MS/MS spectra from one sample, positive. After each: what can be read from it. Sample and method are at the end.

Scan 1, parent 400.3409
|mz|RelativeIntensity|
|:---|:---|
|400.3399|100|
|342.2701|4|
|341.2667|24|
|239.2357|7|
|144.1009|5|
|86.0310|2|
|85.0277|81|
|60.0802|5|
The ion is C23H46NO4+. RT 547 s.
Peak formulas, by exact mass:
60.0802 C3H10N+
85.0277 C4H5O2+
144.1009 C7H14NO2+
239.2357 C16H31O+
341.2667 C20H37O4+ (loss of C3H9N)
400.3399 precursor

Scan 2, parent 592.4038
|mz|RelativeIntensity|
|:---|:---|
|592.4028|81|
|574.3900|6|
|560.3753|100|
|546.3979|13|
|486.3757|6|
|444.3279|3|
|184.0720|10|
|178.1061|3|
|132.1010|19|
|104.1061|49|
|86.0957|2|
Ion C30H58NO10+; neutral C30H57NO10, RDBE 3; structure open. RT 550 s.
Peak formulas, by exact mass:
104.1061 C5H14NO+
132.1010 C6H14NO2+
486.3757 C27H52NO6+
546.3979 C29H56NO8+ (loss of CH2O2)
560.3753 C29H54NO9+ (loss of CH4O)
574.3900 C30H56NO9+ (loss of H2O)
592.4028 precursor

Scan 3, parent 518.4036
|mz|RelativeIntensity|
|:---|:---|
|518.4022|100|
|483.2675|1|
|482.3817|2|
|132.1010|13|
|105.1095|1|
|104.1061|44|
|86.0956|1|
The ion is C28H56NO7+. RT 577 s.
Peak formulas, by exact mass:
104.1061 C5H14NO+
132.1010 C6H14NO2+
518.4022 precursor

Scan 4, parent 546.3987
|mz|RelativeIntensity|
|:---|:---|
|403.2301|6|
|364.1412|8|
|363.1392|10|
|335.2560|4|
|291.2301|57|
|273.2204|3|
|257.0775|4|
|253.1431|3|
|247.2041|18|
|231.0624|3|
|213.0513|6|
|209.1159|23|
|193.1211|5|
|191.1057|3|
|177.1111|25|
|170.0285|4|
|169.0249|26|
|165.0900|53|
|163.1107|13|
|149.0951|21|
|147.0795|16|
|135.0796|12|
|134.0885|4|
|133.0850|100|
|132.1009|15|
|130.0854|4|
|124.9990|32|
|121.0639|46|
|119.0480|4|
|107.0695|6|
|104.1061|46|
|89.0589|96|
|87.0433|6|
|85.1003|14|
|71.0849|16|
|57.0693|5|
The ion is C29H56NO8+. RT 599 s.
Peak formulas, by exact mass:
57.0693 C4H9+
71.0849 C5H11+
85.1003 C6H13+
87.0433 C4H7O2+
107.0695 C4H11O3+
121.0639 C8H9O+
135.0796 C9H11O+
147.0795 C10H11O+
149.0951 C10H13O+
163.1107 C11H15O+
165.0900 C10H13O2+
193.1211 C12H17O2+
209.1159 C12H17O3+
247.2041 C17H27O+
291.2301 C19H31O2+
403.2301 C20H35O8+

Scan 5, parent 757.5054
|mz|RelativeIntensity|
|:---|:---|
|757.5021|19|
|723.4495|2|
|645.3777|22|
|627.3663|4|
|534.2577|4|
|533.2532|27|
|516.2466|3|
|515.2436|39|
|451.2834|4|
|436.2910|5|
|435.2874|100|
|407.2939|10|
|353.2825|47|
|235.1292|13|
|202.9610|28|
Not annotated. RT 644 s.

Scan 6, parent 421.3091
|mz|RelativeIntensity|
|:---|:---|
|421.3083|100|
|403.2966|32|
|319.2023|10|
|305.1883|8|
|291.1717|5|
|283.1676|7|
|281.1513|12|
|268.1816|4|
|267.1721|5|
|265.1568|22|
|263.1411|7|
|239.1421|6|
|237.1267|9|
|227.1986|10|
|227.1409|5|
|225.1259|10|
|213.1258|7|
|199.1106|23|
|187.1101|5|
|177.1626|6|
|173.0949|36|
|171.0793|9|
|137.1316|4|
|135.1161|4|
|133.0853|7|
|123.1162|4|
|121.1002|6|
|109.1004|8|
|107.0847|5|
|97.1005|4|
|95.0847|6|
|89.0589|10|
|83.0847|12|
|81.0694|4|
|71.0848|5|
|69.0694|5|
The ion is C29H41O2+. RT 647 s.
Peak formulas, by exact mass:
69.0694 C5H9+
71.0848 C5H11+
81.0694 C6H9+
83.0847 C6H11+
95.0847 C7H11+
97.1005 C7H13+
107.0847 C8H11+
109.1004 C8H13+
121.1002 C9H13+
123.1162 C9H15+
135.1161 C10H15+
137.1316 C10H17+
171.0793 C12H11O+
173.0949 C12H13O+
177.1626 C13H21+
187.1101 C13H15O+
199.1106 C14H15O+
213.1258 C15H17O+
225.1259 C16H17O+
227.1409 C16H19O+
227.1986 C14H27O2+
237.1267 C17H17O+
239.1421 C17H19O+
263.1411 C19H19O+
265.1568 C19H21O+
267.1721 C19H23O+
281.1513 C19H21O2+
283.1676 C19H23O2+
291.1717 C21H23O+
305.1883 C22H25O+
403.2966 C29H39O+ (loss of H2O)
421.3083 precursor

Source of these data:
Source given for the study: environmental samples
Instrument: LTQ Orbitrap Elite
Material: seawater or river water, PPL solid-phase extract
Dataset: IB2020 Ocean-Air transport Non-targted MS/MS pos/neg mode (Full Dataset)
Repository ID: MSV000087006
